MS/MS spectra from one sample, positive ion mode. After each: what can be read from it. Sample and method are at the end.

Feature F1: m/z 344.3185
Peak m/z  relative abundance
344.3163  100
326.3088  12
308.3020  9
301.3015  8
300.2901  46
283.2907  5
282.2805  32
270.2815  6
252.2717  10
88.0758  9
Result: Composition C20H42NO3+; not identified further. Eluted at 7.5 min.
Peak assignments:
344.3163 C20H42NO3+ precursor
326.3088 C20H40NO2+ (loss of H2O)
300.2901 C18H38NO2+ (loss of C2H4O)
282.2805 C18H36NO+ (loss of C2H6O2)
270.2815 C17H36NO+ (loss of C3H6O2)
252.2717 C17H34N+ (loss of C3H8O3)
88.0758 C4H10NO+
Ranked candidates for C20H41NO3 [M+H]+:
4-(hydroxymethyl)-2-methyl-6-tetradecyl-1,3-oxazinan-5-ol, CCCCCCCCCCCCCCC1OC(C)NC(CO)C1O, p=10%
none of these, p=90%

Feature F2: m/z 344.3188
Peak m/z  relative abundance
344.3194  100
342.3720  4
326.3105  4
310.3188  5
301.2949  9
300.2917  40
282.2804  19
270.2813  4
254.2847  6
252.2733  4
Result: Composition C20H42NO3+; not identified further. Eluted at 7.5 min.
Peak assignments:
344.3194 C20H42NO3+ precursor
326.3105 C20H40NO2+ (loss of H2O)
300.2917 C18H38NO2+ (loss of C2H4O)
282.2804 C18H36NO+ (loss of C2H6O2)
270.2813 C17H36NO+ (loss of C3H6O2)
254.2847 C17H36N+ (loss of C3H6O3)
252.2733 C17H34N+ (loss of C3H8O3)
Ranked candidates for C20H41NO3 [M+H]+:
4-(hydroxymethyl)-2-methyl-6-tetradecyl-1,3-oxazinan-5-ol, CCCCCCCCCCCCCCC1OC(C)NC(CO)C1O, p=10%
none of these, p=90%

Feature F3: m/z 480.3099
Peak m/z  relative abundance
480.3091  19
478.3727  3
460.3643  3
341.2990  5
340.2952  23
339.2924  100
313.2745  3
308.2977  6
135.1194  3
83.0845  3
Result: Lipid: LPE 18:1 (C23H46NO7P, [M+H]+). Eluted at 7.6 min.
Peak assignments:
480.3091 C23H47NO7P+ precursor
339.2924 C21H39O3+
308.2977 C20H38NO+

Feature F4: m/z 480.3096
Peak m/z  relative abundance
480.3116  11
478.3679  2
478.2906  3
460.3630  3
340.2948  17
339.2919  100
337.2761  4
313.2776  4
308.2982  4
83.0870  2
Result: Fragments are those of a lysophosphatidylethanolamine. Mass fits LPE 18:1, C23H46NO7P, as [M+H]+. Double-bond position and branching are not determined. Eluted at 7.6 min.
Peak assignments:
480.3116 C23H47NO7P+ precursor
339.2919 C21H39O3+
313.2776 C19H37O3+
308.2982 C20H38NO+

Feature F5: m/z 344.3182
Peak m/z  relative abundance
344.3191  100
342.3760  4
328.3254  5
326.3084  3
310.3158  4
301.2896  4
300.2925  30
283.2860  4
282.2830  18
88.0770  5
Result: Composition C20H42NO3+; not identified further. Eluted at 7.6 min.
Peak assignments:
344.3191 C20H42NO3+ precursor
326.3084 C20H40NO2+ (loss of H2O)
300.2925 C18H38NO2+ (loss of C2H4O)
282.2830 C18H36NO+ (loss of C2H6O2)
88.0770 C4H10NO+
Ranked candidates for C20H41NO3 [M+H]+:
4-(hydroxymethyl)-2-methyl-6-tetradecyl-1,3-oxazinan-5-ol, CCCCCCCCCCCCCCC1OC(C)NC(CO)C1O, p=10%
none of these, p=90%

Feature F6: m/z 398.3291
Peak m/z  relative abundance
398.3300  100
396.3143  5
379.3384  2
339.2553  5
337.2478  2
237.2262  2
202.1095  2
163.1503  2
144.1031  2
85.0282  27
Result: CAR 16:1, C23H43NO4, [M+H]+; acylcarnitine by its class-specific fragments. Double-bond position and branching are not determined. Eluted at 7.6 min.
Peak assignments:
398.3300 C23H44NO4+ precursor
339.2553 C20H35O4+ (loss of C3H9N)
202.1095 C9H16NO4+
163.1503 C12H19+
144.1031 C7H14NO2+
85.0282 C4H5O2+

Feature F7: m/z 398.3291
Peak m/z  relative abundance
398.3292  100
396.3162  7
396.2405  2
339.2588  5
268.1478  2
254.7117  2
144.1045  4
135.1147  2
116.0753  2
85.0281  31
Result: acylcarnitine; CAR 16:1; C23H43NO4; [M+H]+. Eluted at 7.6 min.
Peak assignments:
398.3292 C23H44NO4+ precursor
339.2588 C20H35O4+ (loss of C3H9N)
144.1045 C7H14NO2+
85.0281 C4H5O2+

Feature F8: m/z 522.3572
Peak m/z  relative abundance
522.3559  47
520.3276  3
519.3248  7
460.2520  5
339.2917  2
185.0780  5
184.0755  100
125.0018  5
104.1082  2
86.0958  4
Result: Composition C26H53NO7P+; not identified further. Likely class: Glycerophospholipids. Eluted at 7.6 min.
Peak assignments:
522.3559 C26H53NO7P+ precursor
125.0018 C2H6O4P+

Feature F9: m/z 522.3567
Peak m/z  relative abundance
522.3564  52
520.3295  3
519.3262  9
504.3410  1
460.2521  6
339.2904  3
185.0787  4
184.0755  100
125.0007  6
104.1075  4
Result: Fragments are those of a lysophosphatidylcholine. Mass fits LPC 18:1, C26H52NO7P, as [M+H]+. Double-bond position and branching are not determined. Eluted at 7.7 min.
Peak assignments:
522.3564 C26H53NO7P+ precursor
125.0007 C2H6O4P+

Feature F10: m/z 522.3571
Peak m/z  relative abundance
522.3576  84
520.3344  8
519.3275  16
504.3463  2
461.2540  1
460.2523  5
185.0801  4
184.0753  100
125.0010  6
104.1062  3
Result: Composition C26H53NO7P+; not identified further. Likely class: Glycerophospholipids. Eluted at 7.7 min.
Peak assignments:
522.3576 C26H53NO7P+ precursor
125.0010 C2H6O4P+

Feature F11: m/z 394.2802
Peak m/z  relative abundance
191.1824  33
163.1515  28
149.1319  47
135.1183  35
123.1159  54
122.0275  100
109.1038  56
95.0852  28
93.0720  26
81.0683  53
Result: Likely formula C23H39NO2S ([M+H]+, ion C23H40NO2S+). Eluted at 7.7 min.
Peak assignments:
191.1824 C14H23+
149.1319 C11H17+
135.1183 C10H15+
122.0275 C3H8NO2S+
109.1038 C8H13+
95.0852 C7H11+
93.0720 C7H9+
Ranked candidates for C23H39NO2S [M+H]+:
S-geranylgeranyl-cysteine, CC(C)=CCCC(C)=CCCC(C)=CCCC(C)=CCSCC(N)C(=O)O, p=45%
CC(C)=CCCC(C)=CCC(C=C(C)CCC=C(C)C)SCC(N)C(=O)O, p=6%
CC(C)=CCCC(C)=CCCC(C)=CCCC(C)=CCNC(CS)C(=O)O, p=6%
none of these, p=43%

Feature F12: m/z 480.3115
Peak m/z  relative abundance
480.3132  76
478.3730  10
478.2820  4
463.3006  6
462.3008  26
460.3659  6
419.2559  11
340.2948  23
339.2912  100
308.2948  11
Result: LPE 18:1, C23H46NO7P, [M+H]+; lysophosphatidylethanolamine by its class-specific fragments. Eluted at 7.7 min.
Peak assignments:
480.3132 C23H47NO7P+ precursor
462.3008 C23H45NO6P+ (loss of H2O)
419.2559 C21H40O6P+ (loss of C2H7NO)
339.2912 C21H39O3+
308.2948 C20H38NO+

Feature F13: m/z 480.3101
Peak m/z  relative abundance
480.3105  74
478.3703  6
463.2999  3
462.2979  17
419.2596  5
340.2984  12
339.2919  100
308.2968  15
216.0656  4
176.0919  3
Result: Fragments are those of a lysophosphatidylethanolamine. Mass fits LPE 18:1, C23H46NO7P, as [M+H]+. The chain is known only by its carbons and double bonds. Eluted at 7.7 min.
Peak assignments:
480.3105 C23H47NO7P+ precursor
462.2979 C23H45NO6P+ (loss of H2O)
419.2596 C21H40O6P+ (loss of C2H7NO)
339.2919 C21H39O3+
308.2968 C20H38NO+

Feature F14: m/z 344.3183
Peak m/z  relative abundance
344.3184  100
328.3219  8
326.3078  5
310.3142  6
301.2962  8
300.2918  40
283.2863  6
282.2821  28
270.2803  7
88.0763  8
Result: Likely formula C20H41NO3 ([M+H]+, ion C20H42NO3+). Eluted at 7.7 min.
Peak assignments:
344.3184 C20H42NO3+ precursor
326.3078 C20H40NO2+ (loss of H2O)
300.2918 C18H38NO2+ (loss of C2H4O)
282.2821 C18H36NO+ (loss of C2H6O2)
270.2803 C17H36NO+ (loss of C3H6O2)
88.0763 C4H10NO+
Ranked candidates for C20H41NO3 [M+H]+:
4-(hydroxymethyl)-2-methyl-6-tetradecyl-1,3-oxazinan-5-ol, CCCCCCCCCCCCCCC1OC(C)NC(CO)C1O, p=10%
none of these, p=90%

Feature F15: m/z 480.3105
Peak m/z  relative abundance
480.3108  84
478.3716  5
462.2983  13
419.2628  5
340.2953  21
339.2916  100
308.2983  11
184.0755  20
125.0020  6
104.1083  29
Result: Composition C23H47NO7P+; not identified further. Eluted at 7.7 min.
Peak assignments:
480.3108 C23H47NO7P+ precursor
462.2983 C23H45NO6P+ (loss of H2O)
419.2628 C21H40O6P+ (loss of C2H7NO)
339.2916 C21H39O3+
308.2983 C20H38NO+
125.0020 C2H6O4P+
104.1083 C5H14NO+

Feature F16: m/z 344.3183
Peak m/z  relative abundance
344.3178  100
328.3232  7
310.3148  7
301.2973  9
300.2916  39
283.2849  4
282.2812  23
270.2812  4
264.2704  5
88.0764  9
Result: Likely formula C20H41NO3 ([M+H]+, ion C20H42NO3+). Eluted at 7.7 min.
Peak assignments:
344.3178 C20H42NO3+ precursor
300.2916 C18H38NO2+ (loss of C2H4O)
282.2812 C18H36NO+ (loss of C2H6O2)
270.2812 C17H36NO+ (loss of C3H6O2)
264.2704 C18H34N+ (loss of C2H8O3)
88.0764 C4H10NO+
Ranked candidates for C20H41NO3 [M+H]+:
4-(hydroxymethyl)-2-methyl-6-tetradecyl-1,3-oxazinan-5-ol, CCCCCCCCCCCCCCC1OC(C)NC(CO)C1O, p=10%
none of these, p=90%

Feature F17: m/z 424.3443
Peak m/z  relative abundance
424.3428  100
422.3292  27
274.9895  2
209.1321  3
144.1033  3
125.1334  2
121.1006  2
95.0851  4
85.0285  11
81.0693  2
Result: acylcarnitine; CAR 18:2; C25H45NO4; [M+H]+. Eluted at 7.8 min.
Peak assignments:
424.3428 C25H46NO4+ precursor
209.1321 C16H17+
144.1033 C7H14NO2+
125.1334 C9H17+
121.1006 C9H13+
95.0851 C7H11+
85.0285 C4H5O2+
81.0693 C6H9+

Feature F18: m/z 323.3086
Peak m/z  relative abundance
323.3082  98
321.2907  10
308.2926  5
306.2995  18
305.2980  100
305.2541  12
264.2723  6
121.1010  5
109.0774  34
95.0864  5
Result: Composition C20H39N2O+; not identified further. Eluted at 7.8 min.
Peak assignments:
323.3082 C20H39N2O+ precursor
305.2980 C20H37N2+ (loss of H2O)
264.2723 C18H34N+ (loss of C2H5NO)
121.1010 C9H13+
109.0774 C6H9N2+
95.0864 C7H11+

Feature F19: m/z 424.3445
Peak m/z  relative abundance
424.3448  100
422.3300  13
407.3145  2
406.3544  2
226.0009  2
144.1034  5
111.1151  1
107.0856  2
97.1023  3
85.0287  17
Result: Lipid: CAR 18:2 (C25H45NO4, [M+H]+). Eluted at 7.9 min.
Peak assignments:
424.3448 C25H46NO4+ precursor
407.3145 C25H43O4+ (loss of NH3)
144.1034 C7H14NO2+
107.0856 C8H11+
97.1023 C7H13+
85.0287 C4H5O2+

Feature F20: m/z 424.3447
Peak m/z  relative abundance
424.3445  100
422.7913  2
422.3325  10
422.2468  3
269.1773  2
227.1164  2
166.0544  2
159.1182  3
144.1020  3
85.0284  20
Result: Composition C25H46NO4+; not identified further. Likely class: Fatty Acyls. Eluted at 7.9 min.
Peak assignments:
424.3445 C25H46NO4+ precursor
269.1773 C15H25O4+
159.1182 C12H15+
144.1020 C7H14NO2+
85.0284 C4H5O2+

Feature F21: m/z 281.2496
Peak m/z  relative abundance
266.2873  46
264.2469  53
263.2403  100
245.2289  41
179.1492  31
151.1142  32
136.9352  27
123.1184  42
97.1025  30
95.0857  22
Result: Composition C18H33O2+; not identified further. Eluted at 7.9 min.
Peak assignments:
263.2403 C18H31O+ (loss of H2O)
245.2289 C18H29+ (loss of 2 H2O)
151.1142 C10H15O+
123.1184 C9H15+
97.1025 C7H13+
95.0857 C7H11+

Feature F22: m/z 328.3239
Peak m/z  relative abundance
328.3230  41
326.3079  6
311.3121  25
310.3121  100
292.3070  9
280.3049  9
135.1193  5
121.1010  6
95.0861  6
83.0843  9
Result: Tentative composition C20H42NO2+. Eluted at 7.9 min.
Peak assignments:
328.3230 C20H42NO2+ precursor
310.3121 C20H40NO+ (loss of H2O)
280.3049 C19H38N+ (loss of CH4O2)
135.1193 C10H15+
121.1010 C9H13+
95.0861 C7H11+
83.0843 C6H11+

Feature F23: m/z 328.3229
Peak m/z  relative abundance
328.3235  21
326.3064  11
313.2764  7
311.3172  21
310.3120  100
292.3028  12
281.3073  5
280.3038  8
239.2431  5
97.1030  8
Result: Composition C20H42NO2+; not identified further. Eluted at 8.0 min.
Peak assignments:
328.3235 C20H42NO2+ precursor
310.3120 C20H40NO+ (loss of H2O)
292.3028 C20H38N+ (loss of 2 H2O)
280.3038 C19H38N+ (loss of CH4O2)
97.1030 C7H13+

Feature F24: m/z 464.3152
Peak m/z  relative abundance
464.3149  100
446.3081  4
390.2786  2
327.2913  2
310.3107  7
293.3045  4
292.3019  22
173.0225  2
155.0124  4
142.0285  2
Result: Level 3: C23H46NO6P | [M+H]+ | LPE O-18:2 or isomer. Double-bond position and branching are not determined. Eluted at 8.0 min.
Peak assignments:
464.3149 C23H47NO6P+ precursor
446.3081 C23H45NO5P+ (loss of H2O)
390.2786 C20H41NO4P+ (loss of C3H6O2)
310.3107 C20H40NO+
292.3019 C20H38N+
173.0225 C3H10O6P+

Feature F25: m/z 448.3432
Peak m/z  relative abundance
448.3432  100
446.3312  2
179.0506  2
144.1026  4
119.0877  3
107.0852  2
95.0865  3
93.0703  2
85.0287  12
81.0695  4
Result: Composition C27H46NO4+; not identified further. Likely class: Fatty Acyls. Eluted at 8.0 min.
Peak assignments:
448.3432 C27H46NO4+ precursor
179.0506 C13H7O+
144.1026 C7H14NO2+
119.0877 C9H11+
107.0852 C8H11+
95.0865 C7H11+
93.0703 C7H9+
85.0287 C4H5O2+
81.0695 C6H9+

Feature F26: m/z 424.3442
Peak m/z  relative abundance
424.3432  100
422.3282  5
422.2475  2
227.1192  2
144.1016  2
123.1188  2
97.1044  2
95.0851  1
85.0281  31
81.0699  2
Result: Composition C25H46NO4+; not identified further. Eluted at 8.0 min.
Peak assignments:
424.3432 C25H46NO4+ precursor
144.1016 C7H14NO2+
123.1188 C9H15+
95.0851 C7H11+
85.0281 C4H5O2+
81.0699 C6H9+

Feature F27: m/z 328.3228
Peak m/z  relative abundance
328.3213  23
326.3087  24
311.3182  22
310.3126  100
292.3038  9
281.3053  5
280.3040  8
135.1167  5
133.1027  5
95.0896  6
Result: Composition C20H42NO2+; not identified further. Eluted at 8.0 min.
Peak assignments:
328.3213 C20H42NO2+ precursor
310.3126 C20H40NO+ (loss of H2O)
292.3038 C20H38N+ (loss of 2 H2O)
280.3040 C19H38N+ (loss of CH4O2)
135.1167 C10H15+
133.1027 C10H13+

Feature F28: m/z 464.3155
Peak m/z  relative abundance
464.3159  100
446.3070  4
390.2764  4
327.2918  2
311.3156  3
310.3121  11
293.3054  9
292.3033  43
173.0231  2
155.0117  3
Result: Likely formula C23H46NO6P ([M+H]+, ion C23H47NO6P+). Likely class: Glycerophospholipids. Eluted at 8.0 min.
Peak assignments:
464.3159 C23H47NO6P+ precursor
446.3070 C23H45NO5P+ (loss of H2O)
390.2764 C20H41NO4P+ (loss of C3H6O2)
327.2918 C20H39O3+
310.3121 C20H40NO+
292.3033 C20H38N+
155.0117 C3H8O5P+
Ranked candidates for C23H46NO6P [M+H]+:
CCCCCC=CCC=CCCCCCCCCNCCOP(=O)(O)OCC(O)CO (in silico), p=14%
none of these, p=86%

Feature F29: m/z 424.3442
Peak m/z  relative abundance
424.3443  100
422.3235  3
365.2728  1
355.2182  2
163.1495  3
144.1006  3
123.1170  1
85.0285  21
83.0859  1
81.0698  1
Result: Composition C25H46NO4+; not identified further. Likely class: Fatty Acyls. Eluted at 8.0 min.
Peak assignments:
424.3443 C25H46NO4+ precursor
365.2728 C22H37O4+ (loss of C3H9N)
163.1495 C12H19+
123.1170 C9H15+
85.0285 C4H5O2+
83.0859 C6H11+
81.0698 C6H9+

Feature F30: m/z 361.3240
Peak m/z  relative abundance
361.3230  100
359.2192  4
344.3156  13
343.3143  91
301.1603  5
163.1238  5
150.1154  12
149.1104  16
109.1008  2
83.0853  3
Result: Composition C23H41N2O+; not identified further. Eluted at 8.0 min.
Peak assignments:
361.3230 C23H41N2O+ precursor
343.3143 C23H39N2+ (loss of H2O)
163.1238 C10H15N2+

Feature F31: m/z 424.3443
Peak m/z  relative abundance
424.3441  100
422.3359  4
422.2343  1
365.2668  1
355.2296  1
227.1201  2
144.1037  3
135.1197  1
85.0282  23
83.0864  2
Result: Level 3: CAR 18:2 | C25H45NO4 | [M+H]+. The chain is known only by its carbons and double bonds. Eluted at 8.0 min.
Peak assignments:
424.3441 C25H46NO4+ precursor
144.1037 C7H14NO2+
135.1197 C10H15+
85.0282 C4H5O2+
83.0864 C6H11+

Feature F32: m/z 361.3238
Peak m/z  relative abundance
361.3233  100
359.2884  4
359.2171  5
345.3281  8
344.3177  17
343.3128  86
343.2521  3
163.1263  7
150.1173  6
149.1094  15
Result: Composition C23H41N2O+; not identified further. Eluted at 8.0 min.
Peak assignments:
361.3233 C23H41N2O+ precursor
343.3128 C23H39N2+ (loss of H2O)
149.1094 C9H13N2+

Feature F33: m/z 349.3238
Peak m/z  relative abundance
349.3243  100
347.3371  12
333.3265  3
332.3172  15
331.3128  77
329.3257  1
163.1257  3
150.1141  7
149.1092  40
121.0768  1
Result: Likely formula C22H40N2O ([M+H]+, ion C22H41N2O+). Eluted at 8.0 min.
Peak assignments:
349.3243 C22H41N2O+ precursor
331.3128 C22H39N2+ (loss of H2O)
149.1092 C9H13N2+

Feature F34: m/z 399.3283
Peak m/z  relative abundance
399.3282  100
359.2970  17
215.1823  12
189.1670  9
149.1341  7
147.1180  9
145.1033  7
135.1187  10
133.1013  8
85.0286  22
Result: Composition C27H43O2+; not identified further. Eluted at 8.1 min.
Peak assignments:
399.3282 C27H43O2+ precursor
359.2970 C24H39O2+ (loss of C3H4)
215.1823 C16H23+
189.1670 C14H21+
149.1341 C11H17+
147.1180 C11H15+
145.1033 C11H13+
135.1187 C10H15+
133.1013 C10H13+
85.0286 C4H5O2+
Ranked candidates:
3-hydroxy-5-cholestenoic acid, CC(CCCC(C)C1CCC2C3CC=C4CC(O)CCC4(C)C3CCC12C)C(=O)O as [M+H-H2O]+, p=10%
3beta,7beta-Dihydroxy-5beta-cholestan-26-oic acid, CC(CCCC(C)C1CCC2C3C(O)CC4CC(O)CCC4(C)C3CCC12C)C(=O)O as [M+H-2H2O]+, p=3%
none of these, p=87%

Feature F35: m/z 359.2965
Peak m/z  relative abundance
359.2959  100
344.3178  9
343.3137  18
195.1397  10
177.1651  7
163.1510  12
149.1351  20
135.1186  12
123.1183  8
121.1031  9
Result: Composition C24H39O2+; not identified further. Eluted at 8.1 min.
Peak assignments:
359.2959 C24H39O2+ precursor
195.1397 C12H19O2+
177.1651 C13H21+
163.1510 C12H19+
149.1351 C11H17+
135.1186 C10H15+
123.1183 C9H15+
121.1031 C9H13+
Ranked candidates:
Lithocholic acid, CC(CCC(=O)O)C1CCC2C3CCC4CC(O)CCC4(C)C3CCC12C as [M+H-H2O]+, p=7%
5beta-Chol-2-en-24-oic Acid, CC(CCC(=O)O)C1CCC2C3CCC4CC=CCC4(C)C3CCC12C as [M+H]+, p=4%
CC(CCC(=O)O)C1CCC2C3CCC4C=CCCC4(C)C3CCC12C as [M+H]+, p=4%
none of these, p=85%

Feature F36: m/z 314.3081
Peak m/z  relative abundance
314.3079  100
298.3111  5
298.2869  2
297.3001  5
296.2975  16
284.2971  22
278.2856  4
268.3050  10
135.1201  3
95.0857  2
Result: Likely formula C19H39NO2 ([M+H]+, ion C19H40NO2+). Eluted at 8.1 min.
Peak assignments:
314.3079 C19H40NO2+ precursor
296.2975 C19H38NO+ (loss of H2O)
284.2971 C18H38NO+ (loss of CH2O)
278.2856 C19H36N+ (loss of 2 H2O)
268.3050 C18H38N+ (loss of CH2O2)
95.0857 C7H11+

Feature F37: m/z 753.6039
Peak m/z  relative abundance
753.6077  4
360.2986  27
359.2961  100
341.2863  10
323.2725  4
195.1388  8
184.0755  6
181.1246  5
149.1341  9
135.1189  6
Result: Composition C48H81O6+; not identified further. Likely class: Steroids and steroid derivatives. Eluted at 8.2 min.
Peak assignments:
753.6077 C48H81O6+ precursor
359.2961 C24H39O2+
341.2863 C24H37O+
323.2725 C24H35+
195.1388 C12H19O2+
181.1246 C11H17O2+
149.1341 C11H17+
135.1189 C10H15+

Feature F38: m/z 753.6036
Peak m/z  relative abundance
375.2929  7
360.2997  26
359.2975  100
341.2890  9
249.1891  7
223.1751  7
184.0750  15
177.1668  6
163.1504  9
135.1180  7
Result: Composition C48H81O6+; not identified further. Likely class: Steroids and steroid derivatives. Eluted at 8.2 min.
Peak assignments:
375.2929 C24H39O3+
359.2975 C24H39O2+
341.2890 C24H37O+
249.1891 C16H25O2+
177.1668 C13H21+
163.1504 C12H19+
135.1180 C10H15+

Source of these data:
Sample origin: Mus musculus
Instrument: maXis
Preparation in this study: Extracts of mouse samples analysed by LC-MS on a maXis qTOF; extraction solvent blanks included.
Genotype: Cd8a knockout
Model: MUP-uPA
Dataset: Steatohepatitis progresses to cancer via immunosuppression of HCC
